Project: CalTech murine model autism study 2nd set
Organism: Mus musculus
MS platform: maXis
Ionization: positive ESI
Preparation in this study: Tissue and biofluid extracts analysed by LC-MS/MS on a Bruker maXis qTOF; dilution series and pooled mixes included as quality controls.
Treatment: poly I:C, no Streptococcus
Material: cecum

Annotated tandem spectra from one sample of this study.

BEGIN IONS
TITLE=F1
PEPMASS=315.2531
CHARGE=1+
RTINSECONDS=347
81.0702 35 C6H9+
95.0861 42 C7H11+
109.1021 20 C8H13+
121.1017 19 C9H13+
123.1168 31 C9H15+
135.1149 11
161.1342 12
173.1166 10 C9H17O3+
243.2103 12 C18H27+ loss of H8O4
261.2227 28
279.2315 100 C18H31O2+ loss of 2 H2O
280.2342 19
297.2407 32
298.2458 13
END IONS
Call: The ion is C18H35O4+. Estimated probability 1.00.

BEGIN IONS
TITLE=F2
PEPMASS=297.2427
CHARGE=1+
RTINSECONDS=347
81.0702 11 C6H9+
95.0859 29 C7H11+
109.1013 28 C8H13+
121.1004 9 C9H13+
123.1182 11
135.1161 12 C10H15+
137.1319 7 C10H17+
149.1337 7
177.1584 7
243.2139 9
261.2211 28 C18H29O+ loss of 2 H2O
279.2331 100 C18H31O2+ loss of H2O
280.2400 19
297.2430 61 C18H33O3+ (precursor)
END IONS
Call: The ion is C18H33O3+. Estimated probability 1.00.

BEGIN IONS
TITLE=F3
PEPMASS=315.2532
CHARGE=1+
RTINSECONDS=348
81.0707 27 C6H9+
95.0862 26 C7H11+
97.1023 9
109.1017 21 C8H13+
121.1014 12 C9H13+
123.1166 16 C9H15+
137.1333 10 C10H17+
155.1062 9 C9H15O2+
173.1196 11
261.2217 28 C18H29O+ loss of 3 H2O
279.2318 100 C18H31O2+ loss of 2 H2O
280.2371 17
297.2423 46 C18H33O3+ loss of H2O
298.2473 10
END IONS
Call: The ion is C18H35O4+. Estimated probability 1.00.

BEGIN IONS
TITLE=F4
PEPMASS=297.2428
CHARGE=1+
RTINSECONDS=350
81.0708 22 C6H9+
95.0846 13 C7H11+
109.1013 21 C8H13+
123.1187 19
125.0950 11
137.0954 18 C9H13O+
165.1235 11
171.0278 11
246.1302 10
248.1468 13
261.2194 30
279.2310 100 C18H31O2+ loss of H2O
280.2284 12
297.2426 54 C18H33O3+ (precursor)
END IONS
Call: The ion is C18H33O3+. Estimated probability 0.99.

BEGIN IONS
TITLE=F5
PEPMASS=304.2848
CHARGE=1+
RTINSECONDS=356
86.0601 1
88.0761 1 C4H10NO+
104.0714 1
118.0869 3 C5H12NO2+
122.0814 5 C4H12NO3+
242.2479 1
256.2644 33 C16H34NO+ loss of CH4O2
257.2658 6
268.2629 1
286.2736 1 C17H36NO2+ loss of H2O
287.2014 1
304.2854 100 C17H38NO3+ (precursor)
END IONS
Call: The ion is C17H38NO3+. Class: Organonitrogen compounds. Estimated probability 1.00.

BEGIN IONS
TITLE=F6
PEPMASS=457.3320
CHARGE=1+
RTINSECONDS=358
133.1017 19 C10H13+
163.1468 17
177.1641 17 C13H21+
189.1639 28 C14H21+
203.1804 15 C15H23+
207.1739 17 C14H23O+
291.1961 34 C18H27O3+
411.3248 16 C28H43O2+ loss of CH2O2
421.3102 18 C29H41O2+ loss of 2 H2O
427.3204 41 C28H43O3+ loss of CH2O
439.3214 61 C29H43O3+ loss of H2O
440.3247 18
441.3380 21
457.3322 100 C29H45O4+ (precursor)
END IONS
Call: The ion is C29H45O4+. Estimated probability 1.00.

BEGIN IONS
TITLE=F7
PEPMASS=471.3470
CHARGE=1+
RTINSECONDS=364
147.1188 17
159.1172 15 C12H15+
161.1314 18
173.1348 17
175.1494 23
187.1477 20 C14H19+
201.1613 23
205.1586 54 C14H21O+
233.1534 19 C15H21O2+
233.1889 16
435.3271 24 C30H43O2+ loss of 2 H2O
453.3373 73 C30H45O3+ loss of H2O
454.3384 19
471.3458 100 C30H47O4+ (precursor)
END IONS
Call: The ion is C30H47O4+. Class: Prenol lipids. Estimated probability 1.00.

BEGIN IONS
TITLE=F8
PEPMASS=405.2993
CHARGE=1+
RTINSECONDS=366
133.0992 11
147.1166 8 C11H15+
159.1164 17 C12H15+
161.1309 9
213.1657 10
319.2398 9
331.3116 8
337.2505 19
355.2610 20
369.2782 68 C25H37O2+ loss of 2 H2O
370.2804 14
387.2886 100 C25H39O3+ loss of H2O
388.2894 21
405.3024 63 C25H41O4+ (precursor)
END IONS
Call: C25H41O4+; most likely C25H40O4 as [M+H]+. No structure assigned. Estimated probability 0.95.

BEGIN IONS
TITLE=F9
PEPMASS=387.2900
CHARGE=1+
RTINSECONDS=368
121.1023 15
133.1008 8 C10H13+
147.1178 9 C11H15+
161.1333 13 C12H17+
173.1333 11 C13H17+
209.1546 15 C13H21O2+
213.1651 9
215.1761 8
319.2465 10
337.2544 15
355.2584 11
369.2788 100 C25H37O2+ loss of H2O
370.2741 18
387.2902 77 C25H39O3+ (precursor)
END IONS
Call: The ion is C25H39O3+. Estimated probability 0.97.

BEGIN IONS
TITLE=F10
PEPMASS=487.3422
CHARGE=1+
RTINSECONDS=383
95.0880 14
121.1006 14 C9H13+
123.0441 14 C7H7O2+
126.0216 37
173.1332 18 C13H17+
177.1644 36 C13H21+
299.2593 100 C18H35O3+
300.2668 24
361.2803 23
455.3134 29
467.3082 12
469.3339 41
485.3159 19
487.3371 17 C30H47O5+ (precursor)
END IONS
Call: The ion is C30H47O5+. Estimated probability 0.99.
Structure candidates for C30H46O5 [M+H]+, most likely first: Quillaic acid, CC1(C)CCC2(C(=O)O)C(O)CC3(C)C(=CCC4C5(C)CCC(O)C(C)(C=O)C5CCC43C)C2C1 0.22 | actinidic acid, C=C1CCC2(C(=O)O)CCC3(C)C(=CCC4C5(C)CC(O)C(O)C(C)(CO)C5CCC43C)C2C1C 0.06 | none of these 0.72

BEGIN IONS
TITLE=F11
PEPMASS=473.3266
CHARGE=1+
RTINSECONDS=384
95.0859 7 C7H11+
135.1170 10 C10H15+
149.1349 7
159.1176 9 C12H15+
173.1316 7 C13H17+
177.1637 58 C13H21+
201.1295 7
261.1482 9 C16H21O3+
279.1622 8
455.3154 100 C29H43O4+ loss of H2O
456.3191 23
461.2962 9
461.7891 7
473.3289 8 C29H45O5+ (precursor)
END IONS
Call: The ion is C29H45O5+. May be an in-source fragment. Estimated probability 1.00.

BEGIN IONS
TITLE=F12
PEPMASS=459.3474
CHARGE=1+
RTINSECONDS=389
175.1478 12 C13H19+
177.1634 33 C13H21+
187.1493 26
189.1647 14 C14H21+
201.1645 12 C15H21+
203.1792 13 C15H23+
233.1534 41 C15H21O2+
247.1703 18 C16H23O2+
395.3323 12 C28H43O+ loss of CH2O2 + H2O
413.3412 18 C28H45O2+ loss of CH2O2
423.3260 37 C29H43O2+ loss of 2 H2O
441.3368 100 C29H45O3+ loss of H2O
442.3403 26
459.3474 46 C29H47O4+ (precursor)
END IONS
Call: The ion is C29H47O4+. Estimated probability 1.00.

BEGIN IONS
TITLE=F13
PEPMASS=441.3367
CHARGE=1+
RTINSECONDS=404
95.0864 11 C7H11+
147.1174 12 C11H15+
173.1308 12
175.1477 11 C13H19+
177.1620 21
189.1646 18 C14H21+
191.1800 16 C14H23+
203.1789 13 C15H23+
299.2589 68 C18H35O3+
300.2616 18
395.3307 14 C28H43O+ loss of CH2O2
422.2655 21
423.3240 62
441.3356 100 C29H45O3+ (precursor)
END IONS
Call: The ion is C29H45O3+. Estimated probability 0.99.

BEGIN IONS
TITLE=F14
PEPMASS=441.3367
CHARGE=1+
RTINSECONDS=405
149.1337 14
175.1472 16
177.1631 26 C13H21+
189.1644 12 C14H21+
191.1813 19
203.1778 11
268.2640 16
299.2587 92 C18H35O3+
300.2624 19
395.3312 17 C28H43O+ loss of CH2O2
422.2647 26
423.3253 59 C29H43O2+ loss of H2O
424.3275 12
441.3357 100 C29H45O3+ (precursor)
END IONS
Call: The ion is C29H45O3+. Estimated probability 0.99.

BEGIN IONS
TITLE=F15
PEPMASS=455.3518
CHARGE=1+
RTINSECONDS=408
95.0866 11
119.0866 11
133.1017 10 C10H13+
145.1014 9 C11H13+
189.1636 11 C14H21+
193.1578 12 C13H21O+
195.1744 10 C13H23O+
207.1750 14 C14H23O+
261.1847 27 C17H25O2+
289.2166 12 C19H29O2+
419.3300 13 C30H43O+ loss of 2 H2O
437.3409 50 C30H45O2+ loss of H2O
438.3425 15
455.3523 100 C30H47O3+ (precursor)
END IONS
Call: The ion is C30H47O3+. Estimated probability 1.00.

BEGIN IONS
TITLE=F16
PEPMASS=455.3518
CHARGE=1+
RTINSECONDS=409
133.1020 12 C10H13+
135.1174 10 C10H15+
147.1166 10 C11H15+
187.1505 10
191.1826 9
193.1595 15 C13H21O+
207.1734 9
261.1848 23 C17H25O2+
301.2183 10
419.3292 20 C30H43O+ loss of 2 H2O
437.3401 58 C30H45O2+ loss of H2O
438.3460 15
441.3359 10 C29H45O3+ loss of CH2
455.3527 100 C30H47O3+ (precursor)
END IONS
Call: The ion is C30H47O3+. Class: Prenol lipids. Estimated probability 1.00.

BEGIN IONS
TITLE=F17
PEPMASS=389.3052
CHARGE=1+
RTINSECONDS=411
135.1172 19 C10H15+
147.1219 6
149.1333 8 C11H17+
151.1199 8
161.1333 9 C12H17+
163.1112 9 C11H15O+
175.1485 8 C13H19+
215.1827 8
235.1716 10
321.2591 8 C24H33+ loss of CH8O3
371.2491 10
371.2933 100 C25H39O2+ loss of H2O
372.2961 27
387.2546 10
END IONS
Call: The ion is C25H41O3+. Class: Steroids and steroid derivatives. Estimated probability 1.00.
Structure candidates, most likely first: COC(=O)CCC(C)C1CCC2C3CC(O)C4CC(O)CCC4(C)C3CCC12C as [M+H-H2O]+ 0.09 | COC(=O)CCC(C)C1CCC2C3CC=C4CC(O)CCC4(C)C3CCC12C as [M+H]+ 0.08 | none of these 0.83

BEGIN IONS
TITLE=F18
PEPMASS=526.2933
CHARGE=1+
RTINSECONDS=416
105.0687 9
385.2739 18 C25H37O3+
386.2832 8 C21H41NO3P+
482.3268 11
493.3317 8
493.8144 12
494.3259 9
494.8234 8
503.3400 9
506.3466 10
508.2775 21
509.2980 9
524.3342 8
526.2925 100 C27H45NO7P+ (precursor)
END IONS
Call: LPE 22:6, C27H44NO7P, [M+H]+; lysophosphatidylethanolamine by its class-specific fragments. The chain is known only by its carbons and double bonds.

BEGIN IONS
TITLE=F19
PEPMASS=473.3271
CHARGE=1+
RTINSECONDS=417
149.1333 19 C11H17+
173.1322 18 C13H17+
175.1482 30 C13H19+
177.1620 32
189.1645 18 C14H21+
191.1429 18 C13H19O+
193.1593 50 C13H21O+
233.1538 17 C15H21O2+
299.2570 40 C18H35O3+
409.3105 88 C28H41O2+ loss of CH2O2 + H2O
410.3138 25
427.3211 33 C28H43O3+ loss of CH2O2
457.3325 17
473.3260 100 C29H45O5+ (precursor)
END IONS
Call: C29H45O5+; most likely C29H44O5 as [M+H]+. No structure assigned. Estimated probability 0.96.

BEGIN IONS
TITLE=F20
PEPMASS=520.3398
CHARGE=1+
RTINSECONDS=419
86.0972 2
104.1071 29 C5H14NO+
105.1118 2
119.0856 1
124.9996 6 C2H6O4P+
184.0730 88 C5H15NO4P+
185.0765 5
258.1123 1
280.1552 2
337.2747 3
502.3307 4 C26H49NO6P+ loss of H2O
517.3394 2
517.3759 2
520.3389 100 C26H51NO7P+ (precursor)
END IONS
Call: LPC 18:2, C26H50NO7P, [M+H]+; lysophosphatidylcholine by its class-specific fragments.

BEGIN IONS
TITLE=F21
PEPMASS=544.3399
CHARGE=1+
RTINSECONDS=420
104.1078 14 C5H14NO+
124.9998 7 C2H6O4P+
184.0736 73 C5H15NO4P+
185.0754 6
258.1076 3
361.2737 2
498.4787 2
504.3048 2
527.3300 2
541.3356 2
541.3965 2
541.8244 2
542.3100 2
544.3391 100 C28H51NO7P+ (precursor)
END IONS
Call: Fragments are those of a lysophosphatidylcholine. Mass fits LPC 20:4, C28H50NO7P, as [M+H]+.

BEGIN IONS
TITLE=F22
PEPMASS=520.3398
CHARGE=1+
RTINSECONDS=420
86.0963 3 C5H12N+
104.1075 31 C5H14NO+
124.9987 7
147.1060 3
167.1076 3 C10H15O2+
184.0730 65 C5H15NO4P+
185.0806 3
337.2710 4
426.3578 3 C25H48NO4+ loss of CH3O3P
458.3749 3
481.3315 7
518.3589 4
518.4166 4
520.3380 100 C26H51NO7P+ (precursor)
END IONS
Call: lysophosphatidylcholine; LPC 18:2; C26H50NO7P; [M+H]+.

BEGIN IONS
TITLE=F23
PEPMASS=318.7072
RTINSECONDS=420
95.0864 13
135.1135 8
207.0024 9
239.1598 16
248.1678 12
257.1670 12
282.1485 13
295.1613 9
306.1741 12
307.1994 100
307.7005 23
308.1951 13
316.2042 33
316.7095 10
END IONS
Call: Unassigned.

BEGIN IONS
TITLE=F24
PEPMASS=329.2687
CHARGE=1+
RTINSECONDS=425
81.0685 25
95.0857 38 C7H11+
109.1020 26 C8H13+
121.1015 23 C9H13+
123.1173 37 C9H15+
135.1175 32 C10H15+
161.1319 19 C12H17+
261.2219 39 C18H29O+ loss of CH8O3
262.2234 17
279.2322 100 C18H31O2+ loss of CH6O2
280.2362 18
297.2453 17
311.2577 32 C19H35O3+ loss of H2O
329.2641 22
END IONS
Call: The ion is C19H37O4+. Estimated probability 1.00.

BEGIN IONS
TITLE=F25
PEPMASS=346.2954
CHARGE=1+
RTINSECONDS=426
81.0697 38 C6H9+
109.1020 16 C8H13+
121.1006 13 C9H13+
243.2107 19 C18H27+
261.2206 38 C18H29O+ loss of CH11NO3
279.2321 100 C18H31O2+ loss of CH9NO2
280.2373 27
282.2828 20
293.2445 18
297.2435 27 C18H33O3+ loss of CH7NO
300.2922 24
311.2573 43 C19H35O3+ loss of H2O + NH3
329.2686 29 C19H37O4+ loss of NH3
344.3130 59
END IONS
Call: C19H40NO4+; most likely C19H36O4 as [M+NH4]+. No structure assigned. Estimated probability 0.96.

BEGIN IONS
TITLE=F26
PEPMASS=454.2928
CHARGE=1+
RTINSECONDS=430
98.9842 7 H4O4P+
121.1015 7 C9H13+
155.0105 38 C3H8O5P+
173.0206 13 C3H10O6P+
177.1633 22 C13H21+
229.0461 21
282.2777 14
313.2742 100 C19H37O3+
314.2787 16
393.2412 7 C19H38O6P+ loss of C2H7NO
436.2820 26 C21H43NO6P+ loss of H2O
439.3214 30
451.2988 10
454.2925 89 C21H45NO7P+ (precursor)
END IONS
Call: Lipid: LPE 16:0 (C21H44NO7P, [M+H]+). Branching and the place of the chain on the backbone are not determined.

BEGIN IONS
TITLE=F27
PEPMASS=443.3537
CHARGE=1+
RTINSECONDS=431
95.0858 8 C7H11+
121.1016 16 C9H13+
147.1186 11
149.1321 19 C11H17+
161.1332 11 C12H17+
177.1630 23 C13H21+
189.1617 19
203.1788 15 C15H23+
249.1842 51 C16H25O2+
407.3327 11 C29H43O+ loss of 2 H2O
425.3409 100 C29H45O2+ loss of H2O
426.3448 19
441.3336 8
443.3517 42 C29H47O3+ (precursor)
END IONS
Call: The ion is C29H47O3+. Estimated probability 1.00.

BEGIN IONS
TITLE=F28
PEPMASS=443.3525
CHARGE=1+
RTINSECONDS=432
95.0858 9 C7H11+
119.0860 13 C9H11+
121.1018 20 C9H13+
133.1003 10 C10H13+
149.1337 17
161.1331 9 C12H17+
177.1637 29 C13H21+
189.1640 11 C14H21+
231.1741 10 C16H23O+
249.1844 46 C16H25O2+
407.3316 10 C29H43O+ loss of 2 H2O
425.3398 100 C29H45O2+ loss of H2O
426.3427 22
443.3542 42 C29H47O3+ (precursor)
END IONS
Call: The ion is C29H47O3+. Estimated probability 1.00.

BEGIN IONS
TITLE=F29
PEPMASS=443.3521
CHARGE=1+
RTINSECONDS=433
121.1019 17 C9H13+
133.1007 11 C10H13+
149.1318 7 C11H17+
177.1647 18 C13H21+
189.1616 9
203.1803 10 C15H23+
231.1741 11 C16H23O+
249.1847 36 C16H25O2+
250.1893 8
407.3305 9 C29H43O+ loss of 2 H2O
425.3417 100 C29H45O2+ loss of H2O
426.3461 23
441.3329 9
443.3539 43 C29H47O3+ (precursor)
END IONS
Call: The ion is C29H47O3+. Estimated probability 1.00.

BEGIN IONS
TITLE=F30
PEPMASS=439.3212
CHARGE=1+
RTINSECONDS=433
119.0843 19
121.1013 37 C9H13+
133.1033 33
135.1175 22 C10H15+
147.1162 19 C11H15+
159.1161 28 C12H15+
161.1338 25
175.1480 18 C13H19+
177.1644 45 C13H21+
187.1483 24 C14H19+
189.1645 29 C14H21+
203.1798 23 C15H23+
425.3412 35
439.3229 100 C29H43O3+ (precursor)
END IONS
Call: The ion is C29H43O3+. Estimated probability 1.00.
